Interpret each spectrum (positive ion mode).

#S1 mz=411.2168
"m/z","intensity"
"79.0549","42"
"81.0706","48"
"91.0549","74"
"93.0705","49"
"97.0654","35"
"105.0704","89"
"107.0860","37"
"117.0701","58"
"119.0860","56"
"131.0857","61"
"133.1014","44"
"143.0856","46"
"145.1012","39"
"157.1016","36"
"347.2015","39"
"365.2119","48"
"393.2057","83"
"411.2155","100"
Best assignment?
The ion is C25H31O5+. CE 27.5.
Peak formulas, by exact mass: m/z 411.2155 C25H31O5+ (precursor); m/z 365.2119 C24H29O3+ (loss of CH2O2); m/z 347.2015 C24H27O2+ (loss of CH2O2 + H2O); m/z 157.1016 C12H13+; m/z 145.1012 C11H13+; m/z 143.0856 C11H11+; m/z 133.1014 C10H13+; m/z 131.0857 C10H11+; m/z 119.0860 C9H11+; m/z 117.0701 C9H9+; m/z 107.0860 C8H11+; m/z 105.0704 C8H9+; m/z 97.0654 C6H9O+; m/z 93.0705 C7H9+; m/z 91.0549 C7H7+; m/z 81.0706 C6H9+; m/z 79.0549 C6H7+

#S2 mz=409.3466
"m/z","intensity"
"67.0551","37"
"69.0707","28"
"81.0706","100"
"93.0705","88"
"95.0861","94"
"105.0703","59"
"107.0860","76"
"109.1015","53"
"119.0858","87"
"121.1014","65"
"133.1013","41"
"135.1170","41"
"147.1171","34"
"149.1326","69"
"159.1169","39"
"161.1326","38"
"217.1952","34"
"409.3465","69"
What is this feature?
The ion is C29H45O+. CE 27.5.
Peak formulas, by exact mass: m/z 409.3465 C29H45O+ (precursor); m/z 217.1952 C16H25+; m/z 161.1326 C12H17+; m/z 159.1169 C12H15+; m/z 149.1326 C11H17+; m/z 147.1171 C11H15+; m/z 135.1170 C10H15+; m/z 133.1013 C10H13+; m/z 121.1014 C9H13+; m/z 119.0858 C9H11+; m/z 109.1015 C8H13+; m/z 107.0860 C8H11+; m/z 105.0703 C8H9+; m/z 95.0861 C7H11+; m/z 93.0705 C7H9+; m/z 81.0706 C6H9+; m/z 69.0707 C5H9+; m/z 67.0551 C5H7+

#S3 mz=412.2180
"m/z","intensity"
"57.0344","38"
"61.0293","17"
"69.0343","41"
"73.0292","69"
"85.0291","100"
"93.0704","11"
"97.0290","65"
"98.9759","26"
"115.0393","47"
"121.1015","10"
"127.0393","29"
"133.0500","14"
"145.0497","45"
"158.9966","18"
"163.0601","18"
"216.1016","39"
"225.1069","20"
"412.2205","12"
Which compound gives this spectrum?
The ion is C17H34NO10+. Class: Fatty Acyls. CE 27.5.
Peak formulas, by exact mass: m/z 412.2205 C17H34NO10+ (precursor); m/z 216.1016 C13H14NO2+; m/z 163.0601 C6H11O5+; m/z 145.0497 C6H9O4+; m/z 133.0500 C5H9O4+; m/z 127.0393 C6H7O3+; m/z 121.1015 C9H13+; m/z 115.0393 C5H7O3+; m/z 97.0290 C5H5O2+; m/z 93.0704 C7H9+; m/z 85.0291 C4H5O2+; m/z 73.0292 C3H5O2+; m/z 69.0343 C4H5O+; m/z 61.0293 C2H5O2+; m/z 57.0344 C3H5O+

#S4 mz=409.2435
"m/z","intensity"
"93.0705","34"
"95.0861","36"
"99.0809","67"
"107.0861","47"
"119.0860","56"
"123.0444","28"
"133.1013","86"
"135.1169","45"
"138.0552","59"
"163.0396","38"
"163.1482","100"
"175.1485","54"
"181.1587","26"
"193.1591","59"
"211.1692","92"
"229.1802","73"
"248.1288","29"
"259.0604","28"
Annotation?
Likely formula C19H36O9 ([M+H]+, ion C19H37O9+). CE 27.5.
Peak formulas, by exact mass: m/z 229.1802 C13H25O3+; m/z 211.1692 C13H23O2+; m/z 193.1591 C13H21O+; m/z 181.1587 C12H21O+; m/z 175.1485 C13H19+; m/z 163.1482 C12H19+; m/z 163.0396 C9H7O3+; m/z 135.1169 C10H15+; m/z 133.1013 C10H13+; m/z 123.0444 C7H7O2+; m/z 119.0860 C9H11+; m/z 107.0861 C8H11+; m/z 99.0809 C6H11O+; m/z 95.0861 C7H11+; m/z 93.0705 C7H9+

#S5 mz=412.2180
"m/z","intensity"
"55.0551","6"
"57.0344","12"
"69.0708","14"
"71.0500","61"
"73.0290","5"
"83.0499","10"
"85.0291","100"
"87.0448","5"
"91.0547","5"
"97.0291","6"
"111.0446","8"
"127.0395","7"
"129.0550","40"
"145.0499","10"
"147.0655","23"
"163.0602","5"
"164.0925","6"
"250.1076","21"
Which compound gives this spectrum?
Likely formula C17H30O10 ([M+NH4]+, ion C17H34NO10+). CE 27.5.
Ranked candidates for C17H30O10 [M+NH4]+: 0.11 C=C(C)CCOC1OC(COC2OC(C)C(O)C(O)C2O)C(O)C(O)C1O (in silico); 0.06 C=CC(C)(C)OC1OC(COC2OC(C)C(O)C(O)C2O)C(O)C(O)C1O; 0.04 C=C(C)CCOC1OC(CO)C(O)C(O)C1OC1OC(C)C(O)C(O)C1O (in silico); 0.79 other
Peak formulas, by exact mass: m/z 164.0925 C6H14NO4+; m/z 163.0602 C6H11O5+; m/z 147.0655 C6H11O4+; m/z 145.0499 C6H9O4+; m/z 129.0550 C6H9O3+; m/z 127.0395 C6H7O3+; m/z 111.0446 C6H7O2+; m/z 97.0291 C5H5O2+; m/z 91.0547 C7H7+; m/z 87.0448 C4H7O2+; m/z 85.0291 C4H5O2+; m/z 83.0499 C5H7O+; m/z 73.0290 C3H5O2+; m/z 71.0500 C4H7O+; m/z 69.0708 C5H9+; m/z 57.0344 C3H5O+; m/z 55.0551 C4H7+

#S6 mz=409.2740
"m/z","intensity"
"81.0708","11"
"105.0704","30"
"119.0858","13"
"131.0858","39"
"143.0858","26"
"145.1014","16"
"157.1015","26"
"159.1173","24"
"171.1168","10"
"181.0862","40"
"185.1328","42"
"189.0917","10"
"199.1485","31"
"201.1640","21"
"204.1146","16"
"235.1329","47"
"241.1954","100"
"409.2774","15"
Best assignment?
The ion is C27H37O3+. CE 27.5.
Peak formulas, by exact mass: m/z 409.2774 C27H37O3+ (precursor); m/z 241.1954 C18H25+; m/z 235.1329 C14H19O3+; m/z 204.1146 C13H16O2+•; m/z 201.1640 C15H21+; m/z 199.1485 C15H19+; m/z 189.0917 C12H13O2+; m/z 185.1328 C14H17+; m/z 181.0862 C10H13O3+; m/z 171.1168 C13H15+; m/z 159.1173 C12H15+; m/z 157.1015 C12H13+; m/z 145.1014 C11H13+; m/z 143.0858 C11H11+; m/z 131.0858 C10H11+; m/z 119.0858 C9H11+; m/z 105.0704 C8H9+; m/z 81.0708 C6H9+

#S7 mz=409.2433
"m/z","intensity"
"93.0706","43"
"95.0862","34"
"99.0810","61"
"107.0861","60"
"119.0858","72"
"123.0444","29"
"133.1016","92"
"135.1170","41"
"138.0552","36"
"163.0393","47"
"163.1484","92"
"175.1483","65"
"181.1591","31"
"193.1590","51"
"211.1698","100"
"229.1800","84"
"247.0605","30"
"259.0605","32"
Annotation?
Likely formula C19H36O9 ([M+H]+, ion C19H37O9+). CE 27.5.
Peak formulas, by exact mass: m/z 229.1800 C13H25O3+; m/z 211.1698 C13H23O2+; m/z 193.1590 C13H21O+; m/z 181.1591 C12H21O+; m/z 175.1483 C13H19+; m/z 163.1484 C12H19+; m/z 163.0393 C9H7O3+; m/z 135.1170 C10H15+; m/z 133.1016 C10H13+; m/z 123.0444 C7H7O2+; m/z 119.0858 C9H11+; m/z 107.0861 C8H11+; m/z 99.0810 C6H11O+; m/z 95.0862 C7H11+; m/z 93.0706 C7H9+

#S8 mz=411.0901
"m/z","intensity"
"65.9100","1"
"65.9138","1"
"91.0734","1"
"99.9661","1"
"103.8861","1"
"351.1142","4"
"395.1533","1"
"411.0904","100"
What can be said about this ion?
No confident match or formula. CE 27.5.

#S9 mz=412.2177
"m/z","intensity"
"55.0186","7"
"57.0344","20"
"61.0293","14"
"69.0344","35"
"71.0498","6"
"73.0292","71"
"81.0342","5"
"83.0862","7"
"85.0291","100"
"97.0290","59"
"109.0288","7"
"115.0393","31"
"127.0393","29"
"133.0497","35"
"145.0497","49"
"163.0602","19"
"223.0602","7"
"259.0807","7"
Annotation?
[M+NH4]+ of C17H30O10: 3-Hexenylvicianoside, CCC=CCCOC1OC(COC2OCC(O)C(O)C2O)C(O)C(O)C1O, or an isomer much like it. Class: Fatty Acyls. CE 27.5.
Ranked candidates for C17H30O10 [M+NH4]+: 0.21 3-Hexenylvicianoside, CCC=CCCOC1OC(COC2OCC(O)C(O)C2O)C(O)C(O)C1O; 0.79 other
Peak formulas, by exact mass: m/z 223.0602 C11H11O5+; m/z 163.0602 C6H11O5+; m/z 145.0497 C6H9O4+; m/z 133.0497 C5H9O4+; m/z 127.0393 C6H7O3+; m/z 115.0393 C5H7O3+; m/z 109.0288 C6H5O2+; m/z 97.0290 C5H5O2+; m/z 85.0291 C4H5O2+; m/z 83.0862 C6H11+; m/z 81.0342 C5H5O+; m/z 73.0292 C3H5O2+; m/z 71.0498 C4H7O+; m/z 69.0344 C4H5O+; m/z 61.0293 C2H5O2+; m/z 57.0344 C3H5O+; m/z 55.0186 C3H3O+

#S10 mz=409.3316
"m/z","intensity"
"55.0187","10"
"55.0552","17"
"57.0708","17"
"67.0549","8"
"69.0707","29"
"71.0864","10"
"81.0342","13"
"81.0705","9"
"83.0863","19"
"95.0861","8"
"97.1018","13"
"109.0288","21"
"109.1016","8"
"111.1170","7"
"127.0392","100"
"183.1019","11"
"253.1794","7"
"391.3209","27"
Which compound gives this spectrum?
The ion is C25H45O4+. CE 27.5.
Peak formulas, by exact mass: m/z 391.3209 C25H43O3+ (loss of H2O); m/z 183.1019 C10H15O3+; m/z 127.0392 C6H7O3+; m/z 111.1170 C8H15+; m/z 109.1016 C8H13+; m/z 109.0288 C6H5O2+; m/z 97.1018 C7H13+; m/z 95.0861 C7H11+; m/z 83.0863 C6H11+; m/z 81.0705 C6H9+; m/z 81.0342 C5H5O+; m/z 71.0864 C5H11+; m/z 69.0707 C5H9+; m/z 67.0549 C5H7+; m/z 57.0708 C4H9+; m/z 55.0552 C4H7+; m/z 55.0187 C3H3O+

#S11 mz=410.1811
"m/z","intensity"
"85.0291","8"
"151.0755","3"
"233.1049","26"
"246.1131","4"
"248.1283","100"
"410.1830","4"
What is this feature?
Tentative composition C20H28NO8+. CE 27.5.
Peak formulas, by exact mass: m/z 410.1830 C20H28NO8+ (precursor); m/z 248.1283 C14H18NO3+; m/z 233.1049 C13H15NO3+•; m/z 85.0291 C4H5O2+

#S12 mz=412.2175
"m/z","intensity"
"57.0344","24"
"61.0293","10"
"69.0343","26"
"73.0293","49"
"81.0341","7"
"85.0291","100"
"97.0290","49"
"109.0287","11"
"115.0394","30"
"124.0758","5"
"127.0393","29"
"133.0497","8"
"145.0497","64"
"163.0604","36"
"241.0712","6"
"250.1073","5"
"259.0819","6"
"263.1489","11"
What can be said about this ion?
[M+NH4]+ of C17H30O10: 3-Hexenylvicianoside, CCC=CCCOC1OC(COC2OCC(O)C(O)C2O)C(O)C(O)C1O, or an isomer much like it. Class: Fatty Acyls. CE 27.5.
Ranked candidates for C17H30O10 [M+NH4]+: 0.20 3-Hexenylvicianoside, CCC=CCCOC1OC(COC2OCC(O)C(O)C2O)C(O)C(O)C1O; 0.80 other
Peak formulas, by exact mass: m/z 263.1489 C12H23O6+; m/z 163.0604 C6H11O5+; m/z 145.0497 C6H9O4+; m/z 133.0497 C5H9O4+; m/z 127.0393 C6H7O3+; m/z 115.0394 C5H7O3+; m/z 109.0287 C6H5O2+; m/z 97.0290 C5H5O2+; m/z 85.0291 C4H5O2+; m/z 81.0341 C5H5O+; m/z 73.0293 C3H5O2+; m/z 69.0343 C4H5O+; m/z 61.0293 C2H5O2+; m/z 57.0344 C3H5O+

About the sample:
Organism listed for the study: Laurus nobilis
Acquired on: Q Exactive
Title: Reference metabolome of Laurus nobilis, several tissues, redundant spectra removed
